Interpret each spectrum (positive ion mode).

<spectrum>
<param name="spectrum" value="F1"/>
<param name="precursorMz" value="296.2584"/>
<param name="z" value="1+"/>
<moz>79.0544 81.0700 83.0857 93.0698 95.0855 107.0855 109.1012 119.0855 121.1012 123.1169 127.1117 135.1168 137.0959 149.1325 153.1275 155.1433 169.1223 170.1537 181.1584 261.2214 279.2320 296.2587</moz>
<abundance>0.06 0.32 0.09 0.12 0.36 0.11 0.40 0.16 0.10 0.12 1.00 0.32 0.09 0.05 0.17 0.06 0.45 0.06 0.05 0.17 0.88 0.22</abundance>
<ion>"C6H7+" "C6H9+" "C6H11+" "C7H9+" "C7H11+" "C8H11+" "C8H13+" "C9H11+" "C9H13+" "C9H15+" "C8H15O+" "C10H15+" "C9H13O+" "C11H17+" "C10H17O+" "C10H19O+" "C10H17O2+" "C10H20NO+" "C12H21O+" "C18H29O+ loss of H2O + NH3" "C18H31O2+ loss of NH3" "C18H34NO2+ precursor"</ion>
</spectrum>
Composition C18H34NO2+; not identified further. RT 615 s.

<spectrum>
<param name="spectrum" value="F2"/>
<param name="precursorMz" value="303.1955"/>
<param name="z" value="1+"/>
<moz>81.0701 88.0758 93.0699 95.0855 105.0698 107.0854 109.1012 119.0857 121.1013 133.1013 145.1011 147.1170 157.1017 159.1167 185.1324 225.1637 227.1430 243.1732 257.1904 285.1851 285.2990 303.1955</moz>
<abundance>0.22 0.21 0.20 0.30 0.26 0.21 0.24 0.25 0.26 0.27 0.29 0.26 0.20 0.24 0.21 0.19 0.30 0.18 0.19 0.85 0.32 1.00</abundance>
<ion>"C6H9+" "" "C7H9+" "C7H11+" "C8H9+" "C8H11+" "C8H13+" "C9H11+" "C9H13+" "C10H13+" "C11H13+" "C11H15+" "C12H13+" "C12H15+" "C14H17+" "C17H21+ loss of C2H6O3" "C16H19O+ loss of C3H8O2" "" "C18H25O+ loss of CH2O2" "C19H25O2+ loss of H2O" "" "C19H27O3+ precursor"</ion>
</spectrum>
Composition C19H27O3+; not identified further. RT 588 s.
Candidates for C19H26O3 [M+H]+, with the chance of each: 0.30 formestane, CC12CCC3C(CCC4=C(O)C(=O)CCC43C)C1CCC2=O | 0.09 CC12CCC3C(CCC45OC4C(=O)CCC35C)C1CCC2=O | 0.07 CC12CCC3C(CC(=O)C4CC(=O)CCC43C)C1CC(=O)C2 | 0.06 CC1(C=O)C=C2CCC3C(C)(C=O)CC(=O)CC3(C)C2CC1 | 0.06 CC12CCC3C(CCC4CC56OC5(CC43C)O6)C1CCC2=O | 0.42 not listed

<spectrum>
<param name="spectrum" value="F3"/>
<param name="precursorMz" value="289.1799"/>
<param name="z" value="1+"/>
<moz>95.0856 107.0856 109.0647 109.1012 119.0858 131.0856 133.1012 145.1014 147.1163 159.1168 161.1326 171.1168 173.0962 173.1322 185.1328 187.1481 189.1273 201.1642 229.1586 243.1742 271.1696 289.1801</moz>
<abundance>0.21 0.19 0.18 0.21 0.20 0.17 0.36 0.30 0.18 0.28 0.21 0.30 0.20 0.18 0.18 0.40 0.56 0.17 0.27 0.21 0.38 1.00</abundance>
<ion>"C7H11+" "C8H11+" "C7H9O+" "C8H13+" "C9H11+" "C10H11+" "C10H13+" "C11H13+" "C11H15+" "C12H15+" "C12H17+" "C13H15+" "C12H13O+" "C13H17+" "C14H17+" "C14H19+" "C13H17O+" "C15H21+ loss of C3H4O3" "C16H21O+ loss of C2H4O2" "C17H23O+ loss of CH2O2" "C18H23O2+ loss of H2O" "C18H25O3+ precursor"</ion>
</spectrum>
Composition C18H25O3+; not identified further. RT 587 s.

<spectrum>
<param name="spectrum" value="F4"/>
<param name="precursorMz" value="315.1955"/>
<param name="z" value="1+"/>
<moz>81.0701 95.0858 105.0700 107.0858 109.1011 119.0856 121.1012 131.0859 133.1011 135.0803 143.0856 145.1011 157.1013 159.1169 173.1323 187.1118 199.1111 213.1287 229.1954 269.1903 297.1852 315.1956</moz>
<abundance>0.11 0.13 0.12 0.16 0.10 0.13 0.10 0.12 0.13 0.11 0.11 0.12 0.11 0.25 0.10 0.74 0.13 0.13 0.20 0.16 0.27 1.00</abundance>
<ion>"C6H9+" "C7H11+" "C8H9+" "C8H11+" "C8H13+" "C9H11+" "C9H13+" "C10H11+" "C10H13+" "C9H11O+" "C11H11+" "C11H13+" "C12H13+" "C12H15+" "C13H17+" "C13H15O+" "C14H15O+" "" "C17H25+ loss of C3H2O3" "C19H25O+ loss of CH2O2" "C20H25O2+ loss of H2O" "C20H27O3+ precursor"</ion>
</spectrum>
Composition C20H27O3+; not identified further. Likely class: Prenol lipids. RT 610 s.

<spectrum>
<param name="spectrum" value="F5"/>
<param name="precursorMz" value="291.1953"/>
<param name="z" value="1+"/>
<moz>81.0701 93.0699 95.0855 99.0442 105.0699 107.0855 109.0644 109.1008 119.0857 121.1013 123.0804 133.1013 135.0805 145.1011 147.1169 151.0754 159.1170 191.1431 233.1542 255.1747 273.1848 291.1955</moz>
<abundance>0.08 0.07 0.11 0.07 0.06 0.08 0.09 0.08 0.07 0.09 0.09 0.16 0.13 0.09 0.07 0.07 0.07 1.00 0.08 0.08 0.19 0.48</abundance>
<ion>"C6H9+" "C7H9+" "C7H11+" "C5H7O2+" "C8H9+" "C8H11+" "C7H9O+" "C8H13+" "C9H11+" "C9H13+" "C8H11O+" "C10H13+" "C9H11O+" "C11H13+" "C11H15+" "C9H11O2+" "C12H15+" "C13H19O+" "C15H21O2+ loss of C3H6O" "C18H23O+ loss of 2 H2O" "C18H25O2+ loss of H2O" "C18H27O3+ precursor"</ion>
</spectrum>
Composition C18H27O3+; not identified further. RT 600 s.

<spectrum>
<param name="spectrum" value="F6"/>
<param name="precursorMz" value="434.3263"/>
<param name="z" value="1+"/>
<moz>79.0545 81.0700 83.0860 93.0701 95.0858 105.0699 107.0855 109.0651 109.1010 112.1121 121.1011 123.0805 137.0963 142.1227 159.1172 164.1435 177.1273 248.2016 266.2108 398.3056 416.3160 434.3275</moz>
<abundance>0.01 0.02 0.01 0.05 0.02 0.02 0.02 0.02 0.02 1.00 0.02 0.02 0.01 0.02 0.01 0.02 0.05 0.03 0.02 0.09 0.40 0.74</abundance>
<ion>"" "" "" "C7H9+" "" "" "" "" "" "C7H14N+" "" "" "" "" "" "" "C12H17O+" "" "" "C26H40NO2+ loss of 2 H2O" "C26H42NO3+ loss of H2O" "C26H44NO4+ precursor"</ion>
</spectrum>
Composition C26H44NO4+; not identified further. Likely class: Steroids and steroid derivatives. RT 608 s.

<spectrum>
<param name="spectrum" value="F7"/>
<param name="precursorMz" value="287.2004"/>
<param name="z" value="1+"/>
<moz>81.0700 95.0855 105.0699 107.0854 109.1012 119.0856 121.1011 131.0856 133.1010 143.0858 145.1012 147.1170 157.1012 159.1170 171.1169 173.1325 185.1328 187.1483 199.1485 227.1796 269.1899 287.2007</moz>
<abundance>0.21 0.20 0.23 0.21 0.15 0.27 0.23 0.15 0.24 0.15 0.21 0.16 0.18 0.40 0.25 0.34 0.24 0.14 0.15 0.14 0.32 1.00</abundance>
<ion>"C6H9+" "C7H11+" "C8H9+" "C8H11+" "C8H13+" "C9H11+" "C9H13+" "C10H11+" "C10H13+" "C11H11+" "C11H13+" "C11H15+" "C12H13+" "C12H15+" "C13H15+" "C13H17+" "C14H17+" "C14H19+" "C15H19+ loss of C4H8O2" "C17H23+ loss of C2H4O2" "C19H25O+ loss of H2O" "C19H27O2+ precursor"</ion>
</spectrum>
Composition C19H27O2+; not identified further. RT 590 s.

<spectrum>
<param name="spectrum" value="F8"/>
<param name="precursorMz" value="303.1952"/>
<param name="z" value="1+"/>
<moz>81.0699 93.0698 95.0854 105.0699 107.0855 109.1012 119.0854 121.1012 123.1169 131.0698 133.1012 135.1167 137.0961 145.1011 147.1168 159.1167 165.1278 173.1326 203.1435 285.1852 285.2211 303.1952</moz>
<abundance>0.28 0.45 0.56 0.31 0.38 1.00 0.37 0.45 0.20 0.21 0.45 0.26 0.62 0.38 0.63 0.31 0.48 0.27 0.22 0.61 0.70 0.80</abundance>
<ion>"C6H9+" "C7H9+" "C7H11+" "C8H9+" "C8H11+" "C8H13+" "C9H11+" "C9H13+" "C9H15+" "C6H11O3+" "C10H13+" "C10H15+" "C9H13O+" "C11H13+" "C11H15+" "C12H15+" "C11H17O+" "C13H17+" "C14H19O+" "C19H25O2+ loss of H2O" "" "C19H27O3+ precursor"</ion>
</spectrum>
Composition C19H27O3+; not identified further. RT 597 s.

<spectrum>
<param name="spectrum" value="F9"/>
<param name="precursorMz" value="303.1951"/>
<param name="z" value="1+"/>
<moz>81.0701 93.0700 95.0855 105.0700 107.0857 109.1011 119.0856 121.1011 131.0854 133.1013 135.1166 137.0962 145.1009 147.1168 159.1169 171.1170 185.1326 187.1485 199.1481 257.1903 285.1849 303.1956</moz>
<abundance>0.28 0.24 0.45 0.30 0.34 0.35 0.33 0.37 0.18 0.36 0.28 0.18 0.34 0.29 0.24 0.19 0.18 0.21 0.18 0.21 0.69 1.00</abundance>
<ion>"C6H9+" "C7H9+" "C7H11+" "C8H9+" "C8H11+" "C8H13+" "C9H11+" "C9H13+" "C10H11+" "C10H13+" "C10H15+" "" "C11H13+" "C11H15+" "C12H15+" "C13H15+" "C14H17+" "C14H19+" "C15H19+" "C18H25O+ loss of CH2O2" "C19H25O2+ loss of H2O" "C19H27O3+ precursor"</ion>
</spectrum>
Level 3: related to the [M+H-H2O]+ ion of a known compound, C=C1CCC2C(C)(C(=O)O)CCCC2(C)C1CCC(=CCO)CO, with -CH4 (-16.0313 Da). 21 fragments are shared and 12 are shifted. Ion formula C19H27O3+. The scaffold is a hypothesis. RT 581 s.

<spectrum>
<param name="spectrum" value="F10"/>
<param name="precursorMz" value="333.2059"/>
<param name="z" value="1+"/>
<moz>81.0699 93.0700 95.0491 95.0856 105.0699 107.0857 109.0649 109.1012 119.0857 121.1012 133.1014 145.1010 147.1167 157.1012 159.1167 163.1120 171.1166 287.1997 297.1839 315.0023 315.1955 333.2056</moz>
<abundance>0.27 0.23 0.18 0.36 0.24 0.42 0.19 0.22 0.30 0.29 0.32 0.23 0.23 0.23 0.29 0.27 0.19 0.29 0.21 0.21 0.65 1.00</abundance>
<ion>"C6H9+" "C7H9+" "C6H7O+" "C7H11+" "C8H9+" "C8H11+" "C7H9O+" "C8H13+" "C9H11+" "C9H13+" "C10H13+" "C11H13+" "C11H15+" "C12H13+" "C12H15+" "C11H15O+" "C13H15+" "C19H27O2+ loss of CH2O2" "" "" "C20H27O3+ loss of H2O" "C20H29O4+ precursor"</ion>
</spectrum>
Composition C20H29O4+; not identified further. RT 593 s.

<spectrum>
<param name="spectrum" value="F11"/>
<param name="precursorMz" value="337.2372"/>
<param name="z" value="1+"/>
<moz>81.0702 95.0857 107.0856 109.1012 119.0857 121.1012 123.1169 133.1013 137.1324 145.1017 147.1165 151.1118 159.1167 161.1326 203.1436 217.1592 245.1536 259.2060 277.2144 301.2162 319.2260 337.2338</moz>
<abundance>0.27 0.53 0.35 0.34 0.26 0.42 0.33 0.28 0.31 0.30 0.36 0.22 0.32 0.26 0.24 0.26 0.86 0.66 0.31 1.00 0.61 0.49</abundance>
<ion>"C6H9+" "C7H11+" "C8H11+" "C8H13+" "C9H11+" "C9H13+" "C9H15+" "C10H13+" "C10H17+" "C11H13+" "C11H15+" "C10H15O+" "C12H15+" "C12H17+" "C14H19O+" "C15H21O+" "" "C18H27O+ loss of C2H6O3" "" "C20H29O2+ loss of 2 H2O" "C20H31O3+ loss of H2O" "C20H33O4+ precursor"</ion>
</spectrum>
Composition C20H33O4+; not identified further. RT 588 s.

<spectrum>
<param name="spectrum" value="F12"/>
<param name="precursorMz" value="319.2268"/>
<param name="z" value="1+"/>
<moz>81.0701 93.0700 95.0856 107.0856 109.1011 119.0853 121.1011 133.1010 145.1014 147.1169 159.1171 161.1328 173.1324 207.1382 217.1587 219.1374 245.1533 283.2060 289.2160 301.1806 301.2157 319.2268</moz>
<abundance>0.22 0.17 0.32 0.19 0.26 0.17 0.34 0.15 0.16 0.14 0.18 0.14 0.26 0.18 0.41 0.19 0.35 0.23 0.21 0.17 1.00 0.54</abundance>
<ion>"C6H9+" "C7H9+" "C7H11+" "C8H11+" "C8H13+" "C9H11+" "C9H13+" "C10H13+" "C11H13+" "C11H15+" "C12H15+" "C12H17+" "C13H17+" "C13H19O2+" "C15H21O+" "C14H19O2+" "C16H21O2+ loss of C4H10O" "C20H27O+ loss of 2 H2O" "C19H29O2+ loss of CH2O" "" "C20H29O2+ loss of H2O" "C20H31O3+ precursor"</ion>
</spectrum>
Composition C20H31O3+; not identified further. RT 600 s.

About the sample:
Source given for the study: environmental samples
Mass spectrometer: Q Exactive
Material: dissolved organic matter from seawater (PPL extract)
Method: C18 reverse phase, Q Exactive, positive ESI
Extract: solid phase extraction (PPL), methanol
Data set: Lab ETNP 2017 and 2018
Tags: DOM, marine metabolomes
MassIVE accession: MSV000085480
